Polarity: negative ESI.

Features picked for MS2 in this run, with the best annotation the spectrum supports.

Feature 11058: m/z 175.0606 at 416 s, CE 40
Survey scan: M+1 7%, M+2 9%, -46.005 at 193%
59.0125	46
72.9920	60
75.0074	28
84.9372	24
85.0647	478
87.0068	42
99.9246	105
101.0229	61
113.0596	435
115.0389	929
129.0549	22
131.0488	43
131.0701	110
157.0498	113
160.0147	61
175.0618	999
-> C7H12O5, seen as [M-H]-. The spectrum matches 2-Isopropylmalic acid, CC(C)C(O)(CC(=O)O)C(=O)O (MSI level 2). Compound class: Fatty Acyls.
Assigned peaks: m/z 59.0125 C2H3O2- acetate or sugar cross-ring ion | m/z 85.0647 C5H9O- (loss of C2H2O4) | m/z 113.0596 C6H9O2- (loss of CH2O3) | m/z 115.0389 C5H7O3- (loss of C2H4O2) | m/z 129.0549 C6H9O3- (loss of CH2O2) | m/z 131.0701 C6H11O3- (loss of CO2) | m/z 157.0498 C7H9O4- (loss of H2O)

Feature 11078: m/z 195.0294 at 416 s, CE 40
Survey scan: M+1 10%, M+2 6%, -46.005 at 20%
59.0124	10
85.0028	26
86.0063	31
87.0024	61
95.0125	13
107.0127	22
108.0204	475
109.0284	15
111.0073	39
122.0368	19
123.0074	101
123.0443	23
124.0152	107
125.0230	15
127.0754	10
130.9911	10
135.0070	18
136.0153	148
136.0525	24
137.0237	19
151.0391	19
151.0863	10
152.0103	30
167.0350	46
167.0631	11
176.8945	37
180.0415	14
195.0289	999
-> The ion is C9H7O5-. Likely class: Benzene and substituted derivatives.
Assigned peaks: m/z 111.0073 C5H3O3- (loss of C4H4O2) | m/z 123.0443 C7H7O2- (loss of C2O3) | m/z 195.0289 precursor

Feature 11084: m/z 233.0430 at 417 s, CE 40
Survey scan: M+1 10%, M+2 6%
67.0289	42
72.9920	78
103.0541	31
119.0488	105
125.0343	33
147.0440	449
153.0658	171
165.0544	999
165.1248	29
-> [M-H+HCOONa]- of C9H10O3: 3-phenyllactic acid, O=C(O)C(O)Cc1ccccc1. This ion alone may not settle the call.
Assigned peaks: m/z 72.9920 C2HO3- | m/z 119.0488 C8H7O- | m/z 147.0440 C9H7O2- (loss of CH3NaO3) | m/z 165.0544 C9H9O3- (loss of CHNaO2)

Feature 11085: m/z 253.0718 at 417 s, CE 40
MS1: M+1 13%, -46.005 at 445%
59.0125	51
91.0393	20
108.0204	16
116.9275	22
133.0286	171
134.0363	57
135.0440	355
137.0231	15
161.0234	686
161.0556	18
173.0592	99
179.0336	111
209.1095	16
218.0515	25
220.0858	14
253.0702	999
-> The ion is C12H13O6-. Likely class: Cinnamic acids and derivatives. May be an in-source fragment.
Assigned peaks: m/z 59.0125 C2H3O2- | m/z 133.0286 C8H5O2- | m/z 135.0440 C8H7O2- | m/z 161.0234 C9H5O3- (loss of C3H8O3) | m/z 173.0592 C11H9O2- (loss of CH4O4) | m/z 179.0336 C9H7O4- (loss of C3H6O2) | m/z 253.0702 precursor

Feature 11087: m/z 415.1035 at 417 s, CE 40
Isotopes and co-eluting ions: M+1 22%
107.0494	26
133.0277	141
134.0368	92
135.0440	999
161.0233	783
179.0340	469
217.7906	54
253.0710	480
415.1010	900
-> The ion is C21H19O9-.
Assigned peaks: m/z 133.0277 C8H5O2- | m/z 135.0440 C8H7O2- | m/z 161.0233 C9H5O3- | m/z 179.0340 C9H7O4- | m/z 253.0710 C12H13O6- | m/z 415.1010 precursor

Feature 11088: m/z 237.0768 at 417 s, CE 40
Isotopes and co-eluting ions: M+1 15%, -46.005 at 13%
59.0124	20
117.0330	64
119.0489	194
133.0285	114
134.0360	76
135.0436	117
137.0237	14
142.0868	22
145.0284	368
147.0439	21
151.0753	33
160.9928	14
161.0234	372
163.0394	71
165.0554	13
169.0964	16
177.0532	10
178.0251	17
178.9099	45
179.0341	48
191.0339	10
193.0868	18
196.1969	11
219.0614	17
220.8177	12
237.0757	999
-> The ion is C12H13O5-.
Assigned peaks: m/z 59.0124 C2H3O2- | m/z 117.0330 C8H5O- | m/z 119.0489 C8H7O- | m/z 133.0285 C8H5O2- | m/z 135.0436 C8H7O2- | m/z 145.0284 C9H5O2- (loss of C3H8O3) | m/z 147.0439 C9H7O2- (loss of C3H6O3) | m/z 151.0753 C9H11O2- (loss of C3H2O3) | m/z 161.0234 C9H5O3- (loss of C3H8O2) | m/z 163.0394 C9H7O3- (loss of C3H6O2) | m/z 179.0341 C9H7O4- (loss of C3H6O) | m/z 193.0868 C11H13O3- (loss of CO2) | m/z 237.0757 precursor

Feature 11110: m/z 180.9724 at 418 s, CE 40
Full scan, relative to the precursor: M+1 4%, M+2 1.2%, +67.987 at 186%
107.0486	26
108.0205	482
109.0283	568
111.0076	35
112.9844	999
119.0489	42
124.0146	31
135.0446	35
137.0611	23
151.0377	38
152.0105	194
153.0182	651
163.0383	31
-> No confident match or formula.

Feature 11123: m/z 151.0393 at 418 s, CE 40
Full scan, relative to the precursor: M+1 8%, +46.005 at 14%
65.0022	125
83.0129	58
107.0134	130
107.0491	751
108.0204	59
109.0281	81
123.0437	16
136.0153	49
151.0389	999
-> The ion is C8H7O3-.
Assigned peaks: m/z 65.0022 C4HO- (loss of C4H6O2) | m/z 83.0129 C4H3O2- (loss of C4H4O) | m/z 107.0491 C7H7O- (loss of CO2) | m/z 109.0281 C6H5O2- (loss of C2H2O) | m/z 151.0389 precursor

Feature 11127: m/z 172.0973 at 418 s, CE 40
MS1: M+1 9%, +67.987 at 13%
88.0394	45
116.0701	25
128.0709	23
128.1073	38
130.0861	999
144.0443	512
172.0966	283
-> Ion C8H14NO3-, likely [M-H]- of C8H15NO3; structure open. Likely class: Carboxylic acids and derivatives.
Assigned peaks: m/z 88.0394 C3H6NO2- (loss of C5H8O) | m/z 130.0861 C6H12NO2- (loss of C2H2O) | m/z 172.0966 precursor
Structure candidates for C8H15NO3 [M-H]-, most likely first: N-acetyl-l-leucine, CC(=O)NC(CC(C)C)C(=O)O (15%) | N-Acetyl-allo-isoleucine, CCC(C)C(NC(C)=O)C(=O)O (7%) | N-acetyl-d-norleucine, CCCCC(NC(C)=O)C(=O)O (4%) | not listed (74%)

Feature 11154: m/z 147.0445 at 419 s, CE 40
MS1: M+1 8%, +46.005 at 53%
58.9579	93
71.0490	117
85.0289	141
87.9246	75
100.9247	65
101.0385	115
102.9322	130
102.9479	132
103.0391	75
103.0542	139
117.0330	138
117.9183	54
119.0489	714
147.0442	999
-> The ion is C9H7O2-. May be an in-source fragment.
Assigned peaks: m/z 101.0385 C8H5- (loss of CH2O2) | m/z 103.0542 C8H7- (loss of CO2) | m/z 117.0330 C8H5O- (loss of CH2O) | m/z 119.0489 C8H7O- (loss of CO) | m/z 147.0442 precursor

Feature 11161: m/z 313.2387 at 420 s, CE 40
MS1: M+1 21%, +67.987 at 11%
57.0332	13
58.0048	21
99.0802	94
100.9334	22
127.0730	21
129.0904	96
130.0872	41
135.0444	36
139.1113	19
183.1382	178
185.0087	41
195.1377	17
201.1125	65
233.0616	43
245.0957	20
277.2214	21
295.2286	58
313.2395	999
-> Level 3: C18H34O4 | [M-H]- | FA 18:1;O2 or isomer.
Assigned peaks: m/z 99.0802 C6H11O- | m/z 129.0904 C7H13O2- | m/z 183.1382 C11H19O2- | m/z 195.1377 C12H19O2-

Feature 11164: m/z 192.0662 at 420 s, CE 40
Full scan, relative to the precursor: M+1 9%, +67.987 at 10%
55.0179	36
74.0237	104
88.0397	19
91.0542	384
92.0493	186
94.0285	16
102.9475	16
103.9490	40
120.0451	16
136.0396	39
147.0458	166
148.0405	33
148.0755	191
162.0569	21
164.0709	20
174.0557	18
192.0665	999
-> Ion C10H10NO3-, likely [M-H]- of C10H11NO3; structure open.
Assigned peaks: m/z 55.0179 C3H3O- | m/z 74.0237 C2H4NO2- | m/z 88.0397 C3H6NO2- | m/z 91.0542 C7H7- | m/z 92.0493 C6H6N- | m/z 94.0285 C5H4NO- (loss of C5H6O2) | m/z 120.0451 C7H6NO- (loss of C3H4O2) | m/z 136.0396 C7H6NO2- (loss of C3H4O) | m/z 148.0405 C8H6NO2- (loss of C2H4O) | m/z 148.0755 C9H10NO- (loss of CO2) | m/z 164.0709 C9H10NO2- (loss of CO) | m/z 174.0557 C10H8NO2- (loss of H2O) | m/z 192.0665 precursor
Structure candidates for C10H11NO3 [M-H]-, most likely first: N-Formyl-phenylalanine, O=CNC(Cc1ccccc1)C(=O)O (29%) | not listed (71%)

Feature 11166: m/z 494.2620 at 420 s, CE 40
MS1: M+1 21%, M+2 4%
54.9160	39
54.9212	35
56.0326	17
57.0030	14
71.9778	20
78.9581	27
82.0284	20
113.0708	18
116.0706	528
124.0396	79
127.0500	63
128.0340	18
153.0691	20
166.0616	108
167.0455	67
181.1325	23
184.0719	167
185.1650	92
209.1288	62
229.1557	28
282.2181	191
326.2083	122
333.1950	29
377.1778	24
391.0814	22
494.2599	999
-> Ion C23H36N5O7-, likely [M-H]- of C23H37N5O7; structure open. Likely class: Polypeptides.
Assigned peaks: m/z 116.0706 C5H10NO2- | m/z 124.0396 C6H6NO2- | m/z 127.0500 C5H7N2O2- | m/z 166.0616 C7H8N3O2- | m/z 167.0455 C7H7N2O3- | m/z 181.1325 C10H17N2O- | m/z 184.0719 C7H10N3O3- | m/z 185.1650 C10H21N2O- | m/z 209.1288 C11H17N2O2- | m/z 333.1950 C22H25N2O- | m/z 377.1778 C18H25N4O5- | m/z 494.2599 precursor

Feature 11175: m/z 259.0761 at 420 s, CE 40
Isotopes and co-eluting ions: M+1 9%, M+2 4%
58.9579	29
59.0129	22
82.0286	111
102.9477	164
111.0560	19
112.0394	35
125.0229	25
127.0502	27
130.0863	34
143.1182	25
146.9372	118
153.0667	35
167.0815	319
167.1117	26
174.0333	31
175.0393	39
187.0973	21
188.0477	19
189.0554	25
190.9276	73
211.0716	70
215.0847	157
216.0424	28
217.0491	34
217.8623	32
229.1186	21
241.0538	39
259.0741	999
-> The ion is C10H15N2O4S-. Likely class: Carboxylic acids and derivatives.
Assigned peaks: m/z 59.0129 C2H3O2- | m/z 82.0286 C4H4NO- | m/z 111.0560 C5H7N2O- | m/z 112.0394 C5H6NO2- | m/z 125.0229 C6H5O3- | m/z 127.0502 C5H7N2O2- | m/z 130.0863 C6H12NO2- | m/z 143.1182 C7H15N2O- | m/z 153.0667 C7H9N2O2- | m/z 167.0815 C8H11N2O2- (loss of C2H4O2S) | m/z 175.0393 C10H7O3- (loss of H8N2OS) | m/z 187.0973 C9H15O4- (loss of CN2S) | m/z 211.0716 C9H11N2O4- (loss of CH4S) | m/z 215.0847 C9H15N2O2S- (loss of CO2) | m/z 259.0741 precursor

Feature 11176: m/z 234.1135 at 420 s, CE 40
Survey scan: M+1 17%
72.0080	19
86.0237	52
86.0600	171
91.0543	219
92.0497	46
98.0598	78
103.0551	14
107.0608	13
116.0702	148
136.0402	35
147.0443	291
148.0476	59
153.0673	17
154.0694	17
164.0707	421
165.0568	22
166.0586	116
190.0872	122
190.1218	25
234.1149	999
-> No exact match. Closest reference: 2-pentanamido-3-phenylpropanoic acid, CCCCC(=O)NC(Cc1ccccc1)C(=O)O ([M-H]- 248.1292), shifted by -14.0157 (-CH2). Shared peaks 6, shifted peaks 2. That gives C13H17NO3 ([M-H]-). The scaffold is a hypothesis.
Assigned peaks: m/z 72.0080 C2H2NO2- | m/z 86.0600 C4H8NO- | m/z 91.0543 C7H7- | m/z 98.0598 C5H8NO- | m/z 103.0551 C8H7- | m/z 147.0443 C9H7O2- (loss of C4H9NO) | m/z 164.0707 C9H10NO2- (loss of C4H6O)

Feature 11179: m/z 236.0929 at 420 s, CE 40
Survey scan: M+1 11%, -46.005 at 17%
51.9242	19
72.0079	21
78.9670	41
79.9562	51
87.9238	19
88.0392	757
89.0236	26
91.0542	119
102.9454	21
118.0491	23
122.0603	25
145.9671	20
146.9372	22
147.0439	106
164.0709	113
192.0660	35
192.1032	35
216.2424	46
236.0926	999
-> C12H15NO4, [M-H]-: N-lactoyl-phenylalanine or an isomer (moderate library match). CC(O)C(=O)NC(Cc1ccccc1)C(=O)O. Belongs to Carboxylic acids and derivatives.
Assigned peaks: m/z 88.0392 C3H6NO2- | m/z 91.0542 C7H7- | m/z 147.0439 C9H7O2- (loss of C3H7NO2) | m/z 164.0709 C9H10NO2- (loss of C3H4O2) | m/z 236.0926 precursor

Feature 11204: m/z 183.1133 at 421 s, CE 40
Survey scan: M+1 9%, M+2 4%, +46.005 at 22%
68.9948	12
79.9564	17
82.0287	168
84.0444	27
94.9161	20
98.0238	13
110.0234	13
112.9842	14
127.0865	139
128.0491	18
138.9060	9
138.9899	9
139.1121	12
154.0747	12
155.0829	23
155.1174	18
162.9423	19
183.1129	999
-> The ion is C9H15N2O2-. Likely class: Carboxylic acids and derivatives. May be an in-source fragment.
Assigned peaks: m/z 82.0287 C4H4NO- | m/z 84.0444 C4H6NO- (loss of C5H9NO) | m/z 98.0238 C4H4NO2- (loss of C5H11N) | m/z 110.0234 C5H4NO2- (loss of C4H11N) | m/z 127.0865 C6H11N2O- (loss of C3H4O) | m/z 155.1174 C8H15N2O- (loss of CO) | m/z 183.1129 precursor

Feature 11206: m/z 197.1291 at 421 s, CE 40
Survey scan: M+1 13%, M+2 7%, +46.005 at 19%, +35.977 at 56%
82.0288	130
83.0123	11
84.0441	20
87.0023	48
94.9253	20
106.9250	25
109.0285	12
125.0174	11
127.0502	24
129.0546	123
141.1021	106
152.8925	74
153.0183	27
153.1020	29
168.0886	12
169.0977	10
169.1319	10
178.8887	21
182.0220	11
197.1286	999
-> Not annotated.

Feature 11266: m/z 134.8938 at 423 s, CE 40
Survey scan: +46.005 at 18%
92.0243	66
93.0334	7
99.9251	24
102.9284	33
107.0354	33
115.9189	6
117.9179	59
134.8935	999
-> Unassigned.

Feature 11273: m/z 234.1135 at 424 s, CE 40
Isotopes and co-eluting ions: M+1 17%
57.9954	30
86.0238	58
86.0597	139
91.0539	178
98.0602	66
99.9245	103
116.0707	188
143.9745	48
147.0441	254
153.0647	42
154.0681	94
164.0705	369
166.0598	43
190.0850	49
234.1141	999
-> Unassigned.

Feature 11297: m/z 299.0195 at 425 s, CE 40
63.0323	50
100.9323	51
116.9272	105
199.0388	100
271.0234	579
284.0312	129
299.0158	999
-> The ion is C15H7O7-.
Assigned peaks: m/z 199.0388 C12H7O3- (loss of C3O4) | m/z 299.0158 precursor

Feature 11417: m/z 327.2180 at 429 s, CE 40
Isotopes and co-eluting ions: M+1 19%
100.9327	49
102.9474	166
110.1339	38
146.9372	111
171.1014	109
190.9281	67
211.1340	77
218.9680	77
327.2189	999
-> No annotation.
